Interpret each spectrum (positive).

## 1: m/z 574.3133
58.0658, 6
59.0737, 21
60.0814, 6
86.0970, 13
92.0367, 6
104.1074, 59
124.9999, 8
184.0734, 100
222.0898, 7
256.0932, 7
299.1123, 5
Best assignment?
Ion formula C28H49NO9P+; adduct and structure open. Confidence 1.00. Eluted at 13.6 min.

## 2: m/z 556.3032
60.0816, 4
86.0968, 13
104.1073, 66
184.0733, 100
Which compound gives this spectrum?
Ion formula C28H47NO8P+; adduct and structure open. Class: Glycerophospholipids. Confidence 0.99. Eluted at 13.6 min.

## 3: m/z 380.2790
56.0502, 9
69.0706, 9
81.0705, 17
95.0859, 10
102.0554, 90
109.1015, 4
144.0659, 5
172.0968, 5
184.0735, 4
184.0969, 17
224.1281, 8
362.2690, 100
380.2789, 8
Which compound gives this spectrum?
Ion formula C22H38NO4+; adduct and structure open. Confidence 0.99. Eluted at 13.6 min.

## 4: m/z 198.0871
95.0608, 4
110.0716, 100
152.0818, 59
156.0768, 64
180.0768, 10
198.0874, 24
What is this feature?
C8H11N3O3, seen as [M+H]+. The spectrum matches N-Acetylhistidine, CC(=O)NC(Cc1cnc[nH]1)C(=O)O (MSI level 2). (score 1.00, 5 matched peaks). Eluted at 13.7 min.

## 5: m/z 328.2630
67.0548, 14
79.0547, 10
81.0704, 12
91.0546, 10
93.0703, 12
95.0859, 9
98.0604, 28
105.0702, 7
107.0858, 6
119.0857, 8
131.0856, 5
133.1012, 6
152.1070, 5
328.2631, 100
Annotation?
Ion formula probably C22H34NO+. Confidence 0.78. Eluted at 13.7 min.

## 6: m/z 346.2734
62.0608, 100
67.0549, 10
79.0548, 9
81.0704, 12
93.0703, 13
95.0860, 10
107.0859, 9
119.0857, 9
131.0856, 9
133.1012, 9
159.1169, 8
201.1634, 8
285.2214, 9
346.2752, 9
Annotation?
Level 3: NAE 20:5 | C22H35NO2 | [M+H]+. The chain is known only by its carbons and double bonds. Eluted at 13.7 min.

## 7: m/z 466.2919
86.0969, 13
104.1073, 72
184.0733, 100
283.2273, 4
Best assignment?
[M+H]+ of LPC 14:1, C22H44NO7P (rule-based lipid annotation). Eluted at 13.7 min.

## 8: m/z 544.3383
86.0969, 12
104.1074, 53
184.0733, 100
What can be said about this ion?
[M+H]+ of LPC 20:4, C28H50NO7P (rule-based lipid annotation). Eluted at 13.8 min.

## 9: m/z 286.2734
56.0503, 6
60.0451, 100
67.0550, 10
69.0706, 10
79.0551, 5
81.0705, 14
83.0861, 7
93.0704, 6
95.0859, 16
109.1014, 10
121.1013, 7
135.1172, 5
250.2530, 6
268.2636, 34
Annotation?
Ion formula C17H36NO2+; adduct and structure open. Confidence 1.00. Eluted at 13.8 min.

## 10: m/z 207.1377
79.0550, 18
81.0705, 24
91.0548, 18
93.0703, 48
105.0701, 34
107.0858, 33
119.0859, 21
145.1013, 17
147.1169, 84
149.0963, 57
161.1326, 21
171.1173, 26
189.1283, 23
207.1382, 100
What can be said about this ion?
Ion formula C13H19O2+; adduct and structure open. Confidence 1.00. Eluted at 13.8 min.

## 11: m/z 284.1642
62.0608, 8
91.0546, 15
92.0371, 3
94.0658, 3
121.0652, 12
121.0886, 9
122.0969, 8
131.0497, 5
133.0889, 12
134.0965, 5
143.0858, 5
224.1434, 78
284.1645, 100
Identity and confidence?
Ion formula C18H22NO2+; adduct and structure open. Confidence 0.99. Eluted at 13.8 min.

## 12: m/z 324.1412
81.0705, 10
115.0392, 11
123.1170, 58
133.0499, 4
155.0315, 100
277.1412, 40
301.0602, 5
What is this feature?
Ion C14H23NNaO6+, likely [M+Na]+ of C14H23NO6; structure open. Class: Fatty Acyls. Confidence 0.96. Eluted at 13.8 min.

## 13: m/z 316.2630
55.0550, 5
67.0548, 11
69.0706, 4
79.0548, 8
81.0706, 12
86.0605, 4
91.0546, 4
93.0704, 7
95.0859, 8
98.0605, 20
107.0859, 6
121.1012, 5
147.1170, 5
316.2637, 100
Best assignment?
Ion formula C21H34NO+; adduct and structure open. Confidence 0.96. Eluted at 13.8 min.

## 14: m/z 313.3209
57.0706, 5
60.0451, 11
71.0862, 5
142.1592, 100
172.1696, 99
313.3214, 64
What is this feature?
Ion C19H41N2O+, likely [M+H]+ of C19H40N2O; structure open. Confidence 1.00. Eluted at 13.9 min.
Structure candidates for C19H40N2O [M+H]+, most likely first: CCCCCCCCNCCC(=O)NCCCCCCCC (in silico): 0.10 | other: 0.90

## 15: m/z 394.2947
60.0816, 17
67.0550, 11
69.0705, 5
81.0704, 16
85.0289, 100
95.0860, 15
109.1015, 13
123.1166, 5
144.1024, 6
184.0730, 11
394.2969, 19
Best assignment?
Ion formula C23H40NO4+; adduct and structure open. Class: Fatty Acyls. Confidence 1.00. Eluted at 14.0 min.

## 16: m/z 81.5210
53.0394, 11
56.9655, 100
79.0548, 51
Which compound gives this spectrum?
Not annotated. Eluted at 14.1 min.

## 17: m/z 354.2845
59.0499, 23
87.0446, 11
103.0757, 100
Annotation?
Ion C17H40NO6+, likely [M+NH4]+ of C17H36O6; structure open. Confidence 0.95. Eluted at 14.1 min.
Structure candidates for C17H36O6 [M+NH4]+, most likely first: CCCCOCCOCCOCOCCOCCOCCCC: 0.42 | other: 0.58

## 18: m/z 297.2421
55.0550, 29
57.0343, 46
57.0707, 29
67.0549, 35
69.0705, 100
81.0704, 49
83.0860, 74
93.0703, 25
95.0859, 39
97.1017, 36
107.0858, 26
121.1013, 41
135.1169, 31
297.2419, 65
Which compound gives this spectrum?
Ion formula C18H33O3+; adduct and structure open. Class: Glycerolipids. Confidence 1.00. Eluted at 14.2 min.

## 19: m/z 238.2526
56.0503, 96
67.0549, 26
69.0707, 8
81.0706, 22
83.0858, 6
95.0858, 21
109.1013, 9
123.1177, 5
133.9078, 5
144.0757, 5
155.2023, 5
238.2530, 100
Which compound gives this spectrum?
Ion formula C16H32N+; adduct and structure open. Confidence 0.99. Eluted at 14.2 min.

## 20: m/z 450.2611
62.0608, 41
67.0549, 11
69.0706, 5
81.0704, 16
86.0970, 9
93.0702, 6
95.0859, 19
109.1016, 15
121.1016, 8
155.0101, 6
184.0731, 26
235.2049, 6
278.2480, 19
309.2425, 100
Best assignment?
Ion formula C21H41NO7P+; adduct and structure open. Confidence 1.00. Eluted at 14.2 min.

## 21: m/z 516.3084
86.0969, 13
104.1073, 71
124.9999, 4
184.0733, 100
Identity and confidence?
[M+H]+ of LPC 18:4, C26H46NO7P (rule-based lipid annotation). Eluted at 14.2 min.

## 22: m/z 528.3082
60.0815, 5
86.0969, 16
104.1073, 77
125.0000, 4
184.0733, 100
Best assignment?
lysophosphatidylcholine; LPC 19:5; C27H46NO7P; [M+H]+. Eluted at 14.3 min.

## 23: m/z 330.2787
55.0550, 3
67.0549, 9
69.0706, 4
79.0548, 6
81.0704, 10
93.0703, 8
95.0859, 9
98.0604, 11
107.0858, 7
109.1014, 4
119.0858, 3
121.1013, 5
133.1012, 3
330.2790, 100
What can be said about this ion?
Ion formula C22H36NO+; adduct and structure open. Confidence 0.96. Eluted at 14.3 min.

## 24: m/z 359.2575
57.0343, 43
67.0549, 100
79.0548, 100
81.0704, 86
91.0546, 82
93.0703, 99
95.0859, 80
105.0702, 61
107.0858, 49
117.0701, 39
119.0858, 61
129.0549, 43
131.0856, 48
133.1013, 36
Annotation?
Ion formula C23H35O3+; adduct and structure open. Confidence 1.00. Eluted at 14.3 min.

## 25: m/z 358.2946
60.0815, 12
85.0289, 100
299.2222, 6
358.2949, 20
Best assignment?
Fragments are those of a acylcarnitine. Mass fits CAR 13:0, C20H39NO4, as [M+H]+. Eluted at 14.3 min.

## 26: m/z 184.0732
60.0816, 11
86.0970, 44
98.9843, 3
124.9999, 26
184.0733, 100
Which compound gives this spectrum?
[M]+ of C5H15NO4P: Phosphocholine, C[N+](C)(C)CCOP(=O)([O-])O. Confidence 0.97. Eluted at 14.4 min.
Structure candidates for C5H14NO4P [M]+, most likely first: Phosphocholine, C[N+](C)(C)CCOP(=O)([O-])O: 0.97 | other: 0.03

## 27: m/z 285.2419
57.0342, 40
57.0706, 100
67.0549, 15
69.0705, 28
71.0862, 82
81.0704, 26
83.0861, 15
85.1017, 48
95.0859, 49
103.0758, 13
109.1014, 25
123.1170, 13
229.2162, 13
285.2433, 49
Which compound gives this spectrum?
Ion formula C17H33O3+; adduct and structure open. Class: Glycerolipids. Confidence 1.00. Eluted at 14.4 min.

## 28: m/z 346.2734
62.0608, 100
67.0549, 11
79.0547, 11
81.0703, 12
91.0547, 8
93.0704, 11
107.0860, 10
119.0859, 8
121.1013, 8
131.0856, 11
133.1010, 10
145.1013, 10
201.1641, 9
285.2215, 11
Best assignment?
NAE 20:5, C22H35NO2, [M+H]+; N-acylethanolamine by its class-specific fragments. Eluted at 14.4 min.

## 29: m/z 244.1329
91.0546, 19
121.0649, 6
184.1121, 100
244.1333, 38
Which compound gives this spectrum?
Ion C15H18NO2+, likely [M+H]+ of C15H17NO2; structure open. Confidence 0.92. Eluted at 14.4 min.

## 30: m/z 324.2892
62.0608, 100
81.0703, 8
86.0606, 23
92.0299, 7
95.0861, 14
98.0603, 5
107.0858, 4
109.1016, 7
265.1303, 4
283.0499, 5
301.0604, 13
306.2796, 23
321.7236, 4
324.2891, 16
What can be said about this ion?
Fragments are those of a N-acylethanolamine. Mass fits NAE 18:2, C20H37NO2, as [M+H]+. Eluted at 14.5 min.

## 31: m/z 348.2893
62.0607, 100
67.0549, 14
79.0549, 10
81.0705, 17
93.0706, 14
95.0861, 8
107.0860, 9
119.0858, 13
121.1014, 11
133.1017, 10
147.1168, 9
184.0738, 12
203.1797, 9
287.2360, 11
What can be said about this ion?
NAE 20:4, C22H37NO2, [M+H]+; N-acylethanolamine by its class-specific fragments. Eluted at 14.6 min.

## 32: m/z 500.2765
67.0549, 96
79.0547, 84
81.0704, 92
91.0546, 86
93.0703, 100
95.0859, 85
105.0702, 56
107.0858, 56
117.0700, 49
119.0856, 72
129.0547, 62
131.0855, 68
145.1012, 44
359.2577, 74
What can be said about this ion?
Fragments are those of a lysophosphatidylethanolamine. Mass fits LPE 20:5, C25H42NO7P, as [M+H]+. Double-bond position and branching are not determined. Eluted at 14.6 min.

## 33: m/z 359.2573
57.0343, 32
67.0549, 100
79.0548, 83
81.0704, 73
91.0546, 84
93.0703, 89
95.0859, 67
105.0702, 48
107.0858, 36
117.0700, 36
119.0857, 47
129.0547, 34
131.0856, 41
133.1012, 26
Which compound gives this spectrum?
Ion formula C23H35O3+; adduct and structure open. Confidence 1.00. Eluted at 14.7 min.

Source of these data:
Species: Caenorhabditis elegans
Mass spectrometer: Q Exactive HF
This injection: genotype: wild type (N2); material: worm body (endo-metabolome); method: MS2 acquisition: top5
Project: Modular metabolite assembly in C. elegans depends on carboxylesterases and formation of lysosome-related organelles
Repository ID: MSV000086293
